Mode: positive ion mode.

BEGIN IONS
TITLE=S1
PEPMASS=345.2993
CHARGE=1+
57.0702 39 C4H9+
69.0699 77 C5H9+
81.0698 61 C6H9+
83.0854 64 C6H11+
95.0854 78 C7H11+
97.1011 88 C7H13+
107.0855 47 C8H11+
109.1010 57 C8H13+
111.1169 43 C8H15+
119.0855 31 C9H11+
121.1012 40
125.0961 34
133.1009 37 C10H13+
135.1166 39 C10H15+
147.1164 30 C11H15+
217.1946 31
255.2317 100 C16H31O2+ (loss of C4H10O2)
291.2683 31 C20H35O+ (loss of 3 H2O)
END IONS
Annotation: Ion C20H41O4+, likely [M+H]+ of C20H40O4; structure open. Retention time: 6.3 min.

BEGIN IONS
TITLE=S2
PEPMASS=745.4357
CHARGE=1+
81.0699 14 C6H9+
83.0855 19 C6H11+
95.0854 14 C7H11+
97.1012 47 C7H13+
107.0855 21 C8H11+
109.1012 14 C8H13+
125.0960 76
153.0908 27 C9H13O2+
171.1015 15 C9H15O3+
189.1120 91 C9H17O4+
227.1275 100 C12H19O4+
245.1378 16 C12H21O5+
369.2274 18 C20H33O6+
397.2216 25 C21H33O7+
415.2323 27 C21H35O8+
539.3206 26 C29H47O9+
557.3337 18
745.4346 28 C38H65O14+ precursor
END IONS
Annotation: Ion C38H65O14+, likely [M+H]+ of C38H64O14; structure open. Retention time: 6.6 min.

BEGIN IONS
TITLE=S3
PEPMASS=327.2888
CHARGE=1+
57.0701 67 C4H9+
67.0543 32 C5H7+
69.0699 72 C5H9+
71.0855 63 C5H11+
81.0698 73 C6H9+
83.0854 80 C6H11+
85.1011 31 C6H13+
89.0596 29
95.0854 100 C7H11+
97.1011 89 C7H13+
109.1011 52 C8H13+
111.1167 47 C8H15+
121.1011 35
123.1166 29 C9H15+
263.8901 36
273.2574 28 C20H33+ (loss of 3 H2O)
291.2676 30 C20H35O+ (loss of 2 H2O)
327.2898 46 C20H39O3+ precursor
END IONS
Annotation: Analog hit: 9,10-Dihydroxystearic acid | CCCCCCCCC(O)C(O)CCCCCCCC(=O)O | [M+H-H2O]+ | delta +28.0313 | +C2H4. (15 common, 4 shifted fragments) Ion formula C20H39O3+. The link is tentative. Retention time: 8.0 min.

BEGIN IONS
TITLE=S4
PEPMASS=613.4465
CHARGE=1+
81.0698 52 C6H9+
83.0855 29 C6H11+
95.0855 74 C7H11+
97.1011 25 C7H13+
107.0855 51 C8H11+
109.1011 54 C8H13+
121.1010 24
125.0961 33
133.1011 28 C10H13+
137.1325 100 C10H17+
155.1429 25 C10H19O+
189.1120 22 C9H17O4+
227.1260 35
229.1592 33 C16H21O+
241.1589 28 C17H21O+
435.3257 33 C30H43O2+
577.4260 25 C38H57O4+ (loss of 2 H2O)
595.4366 61 C38H59O5+ (loss of H2O)
END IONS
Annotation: Best ion formula, uncertain: C38H61O6+. Retention time: 6.5 min.

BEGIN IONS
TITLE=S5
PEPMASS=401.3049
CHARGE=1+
81.0698 10 C6H9+
83.0854 8 C6H11+
95.0854 6 C7H11+
97.1012 6 C7H13+
107.0855 5 C8H11+
109.1011 6 C8H13+
113.0960 6 C7H13O+
125.0961 6
133.1012 6 C10H13+
135.1169 6 C10H15+
147.1166 5 C11H15+
157.1014 5 C12H13+
175.1119 6 C12H15O+
189.1122 6
311.2939 9
365.2838 6 C26H37O+ (loss of 2 H2O)
383.2947 11 C26H39O2+ (loss of H2O)
401.3055 100 C26H41O3+ precursor
END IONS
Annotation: Best ion formula, uncertain: C26H41O3+. Retention time: 6.6 min.
Candidates for C26H40O3 [M+H]+, with the chance of each: Inecalcitol, CC(CC#CC(C)(C)O)C1CCC2C(=CC=C3CC(O)CC(O)C3)CCCC21C 21%; CCC(=O)CCC(C)C1CCC2C3C(=O)C=C4CC(O)CCC4(C)C3CCC12C (in silico) 5%; CC(=O)C(C)CC(C)C1CCC2C3C(=O)CC4CC(=O)CCC4(C)C3CCC12C 5%; CC=C1C(=O)C2C(CCC3(C)C(C(C)CCC=O)CCC23)C2(C)CCC(O)CC12 4%; none of these 65%

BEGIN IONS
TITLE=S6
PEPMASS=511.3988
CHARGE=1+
55.0545 16 C4H7+
57.0702 35 C4H9+
67.0543 14 C5H7+
69.0699 9 C5H9+
71.0856 30 C5H11+
81.0699 23 C6H9+
83.0855 27 C6H11+
85.1012 19 C6H13+
95.0855 26 C7H11+
97.1011 60 C7H13+
107.0855 15 C8H11+
109.1011 14 C8H13+
123.1167 8 C9H15+
125.0960 66
171.1013 7 C9H15O3+
189.1120 50 C9H17O4+
227.1276 22 C12H19O4+
511.3997 100 C30H55O6+ precursor
END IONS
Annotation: Best ion formula, uncertain: C30H55O6+. Retention time: 9.1 min.

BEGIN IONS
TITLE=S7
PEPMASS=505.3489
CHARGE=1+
55.0545 1 C4H7+
57.0701 2 C4H9+
67.0544 1 C5H7+
69.0698 2 C5H9+
71.0491 1 C4H7O+
81.0699 3 C6H9+
83.0853 2 C6H11+
93.0700 2 C7H9+
95.0490 1 C6H7O+
95.0855 4 C7H11+
105.0699 1 C8H9+
109.1012 3 C8H13+
121.1010 2
133.1008 2 C10H13+
149.1321 1 C11H17+
249.1096 13 C12H18NaO4+
465.3343 2
505.3487 100 C28H50NaO6+ precursor
END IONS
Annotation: Ion C28H50NaO6+, likely [M+Na]+ of C28H50O6; structure open. Retention time: 8.7 min.

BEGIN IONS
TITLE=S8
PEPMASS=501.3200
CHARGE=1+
81.0698 20 C6H9+
83.0854 8 C6H11+
93.0698 9 C7H9+
95.0854 14 C7H11+
97.0649 6 C6H9O+
97.1012 6 C7H13+
107.0856 14 C8H11+
109.1011 8 C8H13+
119.0852 6 C9H11+
121.1010 7
123.0801 6
125.0960 10
133.1012 7 C10H13+
159.1168 7 C12H15+
313.2160 100 C21H29O2+
314.2189 12
483.3081 6
501.3174 32 C30H45O6+ precursor
END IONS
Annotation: Ion formula C30H45O6+; adduct and structure open. Retention time: 6.6 min.

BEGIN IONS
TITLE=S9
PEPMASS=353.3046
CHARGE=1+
57.0702 16 C4H9+
67.0543 29 C5H7+
69.0700 20 C5H9+
71.0492 13 C4H7O+
81.0699 57 C6H9+
83.0855 24 C6H11+
93.0699 14 C7H9+
95.0855 75 C7H11+
97.1012 18 C7H13+
107.0855 12 C8H11+
109.1012 46 C8H13+
121.1011 25
123.1168 21 C9H15+
135.1168 19 C10H15+
317.2834 31 C22H37O+ (loss of 2 H2O)
335.2940 100 C22H39O2+ (loss of H2O)
336.2974 16
353.3052 26 C22H41O3+ precursor
END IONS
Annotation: Ion formula C22H41O3+; adduct and structure open. Retention time: 7.1 min.

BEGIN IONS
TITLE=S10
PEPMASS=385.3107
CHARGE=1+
81.0699 53 C6H9+
83.0855 24 C6H11+
93.0697 28 C7H9+
95.0855 83 C7H11+
97.1011 27 C7H13+
107.0854 45 C8H11+
109.1012 62 C8H13+
121.1011 76
133.1009 31 C10H13+
135.1167 46 C10H15+
147.1168 36 C11H15+
149.1325 28 C11H17+
161.1325 22 C12H17+
181.1221 22 C11H17O2+
203.1794 39 C15H23+
217.1952 22 C16H25+
358.1905 39
385.3089 100 C26H41O2+ precursor
END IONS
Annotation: Ion formula C26H41O2+; adduct and structure open. Retention time: 8.2 min.

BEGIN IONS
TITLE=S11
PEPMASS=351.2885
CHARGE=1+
57.0701 23 C4H9+
67.0543 12 C5H7+
69.0699 15 C5H9+
71.0856 21 C5H11+
81.0699 27 C6H9+
83.0855 16 C6H11+
85.1013 13 C6H13+
95.0491 23 C6H7O+
95.0855 35 C7H11+
97.1014 11 C7H13+
107.0854 16 C8H11+
109.1012 18 C8H13+
123.1169 11 C9H15+
133.1014 15 C10H13+
147.1165 13 C11H15+
333.2784 100 C22H37O2+ (loss of H2O)
334.2802 15
335.2939 19
END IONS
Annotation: Ion formula C22H39O3+; adduct and structure open. Retention time: 8.1 min.

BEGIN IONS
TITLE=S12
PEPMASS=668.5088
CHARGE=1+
57.0702 12 C4H9+
71.0856 15 C5H11+
81.0699 14 C6H9+
93.0700 10 C7H9+
95.0854 17 C7H11+
99.0440 15 C5H7O2+
109.1011 17 C8H13+
111.0804 10 C7H11O+
137.0959 10 C9H13O+
149.0959 21 C10H13O+
151.1118 13 C10H15O+
167.1066 17 C10H15O2+
283.2625 51 C18H35O2+
311.2938 100 C20H39O2+
312.2974 43
359.2203 18 C22H31O4+
377.2314 25
633.4710 10 C38H65O7+ (loss of H2O + NH3)
END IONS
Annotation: Ion C38H70NO8+, likely [M+NH4]+ of C38H66O8; structure open. Retention time: 9.8 min.

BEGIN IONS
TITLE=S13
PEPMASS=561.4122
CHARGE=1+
81.0698 2
95.0854 2
249.1095 4 C12H18NaO4+
277.1407 10 C14H22NaO4+
305.1718 77 C16H26NaO4+
306.1743 7
561.4109 100 C32H58NaO6+ precursor
END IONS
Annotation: Ion C32H58NaO6+, likely [M+Na]+ of C32H58O6; structure open. Retention time: 9.7 min.

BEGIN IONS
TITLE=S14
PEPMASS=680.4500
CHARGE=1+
81.0699 3
83.0854 2
86.0964 7 C5H12N+
95.0855 3
97.1012 3
107.0855 3
109.1012 3
124.9998 3
125.0961 4
184.0733 100 C5H15NO4P+
185.0769 3
189.1120 3
227.1270 3
END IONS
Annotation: Ion formula C34H67NO10P+; adduct and structure open. Class: Glycerophospholipids. Retention time: 7.4 min.

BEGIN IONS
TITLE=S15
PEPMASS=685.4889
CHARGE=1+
57.0702 30 C4H9+
81.0699 32 C6H9+
83.0855 36 C6H11+
95.0856 36 C7H11+
97.1012 59 C7H13+
107.0856 25 C8H11+
109.1010 25 C8H13+
121.1011 25
125.0960 82
153.0909 23 C9H13O2+
189.1122 75 C9H17O4+
227.1275 100 C12H19O4+
241.1428 28 C13H21O4+
369.2265 24 C20H33O6+
411.2381 31 C22H35O7+
429.2490 24 C22H37O8+
497.3822 26 C29H53O6+
667.4783 25 C38H67O9+ (loss of H2O)
END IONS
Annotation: Ion formula C38H69O10+; adduct and structure open. This ion alone may not settle the call. Retention time: 9.2 min.

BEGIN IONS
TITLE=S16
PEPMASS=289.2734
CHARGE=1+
57.0701 100 C4H9+
71.0855 97 C5H11+
81.0700 3
85.1011 60 C6H13+
89.0597 30
93.0697 3
95.0852 5 C7H11+
97.0646 3
97.1009 2
99.1168 5 C7H15+
107.0701 35 C4H11O3+
107.0851 5 C8H11+
113.0596 7
124.0869 2
135.0800 2
166.0971 5
171.1371 2
249.1561 2
END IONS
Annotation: Ion C17H37O3+, likely [M+H]+ of C17H36O3; structure open. Retention time: 7.3 min.
Candidates for C17H36O3 [M+H]+, with the chance of each: 2-(2-tridecoxyethoxy)ethanol, CCCCCCCCCCCCCOCCOCCO 27%; none of these 73%

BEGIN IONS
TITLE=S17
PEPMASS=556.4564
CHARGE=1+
57.0702 8 C4H9+
71.0856 8 C5H11+
81.0699 45 C6H9+
89.0595 14
101.0599 16 C5H9O2+
109.1010 9 C8H13+
129.0545 11 C6H9O3+
133.0860 7
145.1012 8 C11H13+
149.0962 19 C10H13O+
163.1116 17 C11H15O+
167.1065 41 C10H15O2+
191.1065 29 C12H15O2+
209.1170 100 C12H17O3+
227.1274 19 C12H19O4+
301.1768 8
521.4202 41 C32H57O5+ (loss of H2O + NH3)
522.4243 6
END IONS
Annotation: Ion C32H62NO6+, likely [M+NH4]+ of C32H58O6; structure open. Retention time: 9.9 min.

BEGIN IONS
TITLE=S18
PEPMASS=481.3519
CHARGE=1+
55.0545 34 C4H7+
57.0702 23 C4H9+
67.0543 41 C5H7+
69.0698 41 C5H9+
81.0698 75 C6H9+
83.0855 65 C6H11+
93.0698 27 C7H9+
95.0490 19 C6H7O+
95.0854 57 C7H11+
97.1011 88 C7H13+
107.0855 34 C8H11+
109.1011 37 C8H13+
121.1011 30
125.0960 94
135.1167 26 C10H15+
189.1119 63 C9H17O4+
227.1270 21 C12H19O4+
481.3525 100 C28H49O6+ precursor
END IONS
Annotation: Best ion formula, uncertain: C28H49O6+. Retention time: 8.2 min.

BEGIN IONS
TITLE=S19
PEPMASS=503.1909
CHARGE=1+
99.0440 6 C5H7O2+
105.0334 12 C7H5O+
107.0855 3
149.0596 100 C9H9O2+
150.0630 5
193.0859 11 C11H13O3+
337.1280 3
END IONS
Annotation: Best ion formula, uncertain: C26H31O10+. Retention time: 6.2 min.

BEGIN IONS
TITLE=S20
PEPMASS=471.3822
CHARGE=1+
69.0699 19 C5H9+
81.0699 27 C6H9+
83.0854 18 C6H11+
95.0855 43 C7H11+
97.1011 17 C7H13+
107.0856 27 C8H11+
109.1011 34 C8H13+
119.0856 18 C9H11+
121.1011 27
123.1168 17 C9H15+
133.1010 22 C10H13+
135.1168 25 C10H15+
163.1481 19 C12H19+
189.1638 53 C14H21+
191.1793 39 C14H23+
203.1794 100 C15H23+
263.2010 24 C17H27O2+
411.3627 24
END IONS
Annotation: Level 3: related to the [M+H]+ ion of 17(21)-Hopen-6-one, CC(C)C1=C2CCC3(C)C(CCC4C5(C)CCCC(C)(C)C5C(=O)CC43C)C2(C)CC1, with +CH2O2 (+46.0055 Da). 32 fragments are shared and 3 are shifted. Ion C31H51O3+, neutral C31H50O3. Treat the relationship as a lead only. Retention time: 7.8 min.

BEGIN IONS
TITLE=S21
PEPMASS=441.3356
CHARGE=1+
57.0701 60 C4H9+
69.0699 53 C5H9+
71.0856 47 C5H11+
81.0699 81 C6H9+
83.0854 57 C6H11+
85.1011 35
93.0700 35 C7H9+
95.0854 100 C7H11+
97.1013 45 C7H13+
107.0855 53 C8H11+
109.1012 68 C8H13+
119.0854 33 C9H11+
121.1011 42
123.1167 34 C9H15+
133.1010 35 C10H13+
135.1167 34 C10H15+
147.1166 33 C11H15+
189.1635 47 C14H21+
END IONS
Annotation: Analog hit: enoxolone | CC1(C(=O)O)CCC2(C)CCC3(C)C(=CC(=O)C4C5(C)CCC(O)C(C)(C)C5CCC43C)C2C1 | [M+H-H2O]+ | delta -12.0000 | -C. 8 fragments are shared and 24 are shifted. Ion formula C29H45O3+. The scaffold is a hypothesis. Retention time: 8.3 min.

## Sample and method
Source given for the study: built environment
MS platform: Q Exactive
Sample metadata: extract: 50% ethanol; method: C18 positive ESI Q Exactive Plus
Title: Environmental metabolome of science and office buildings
Tags: built environment
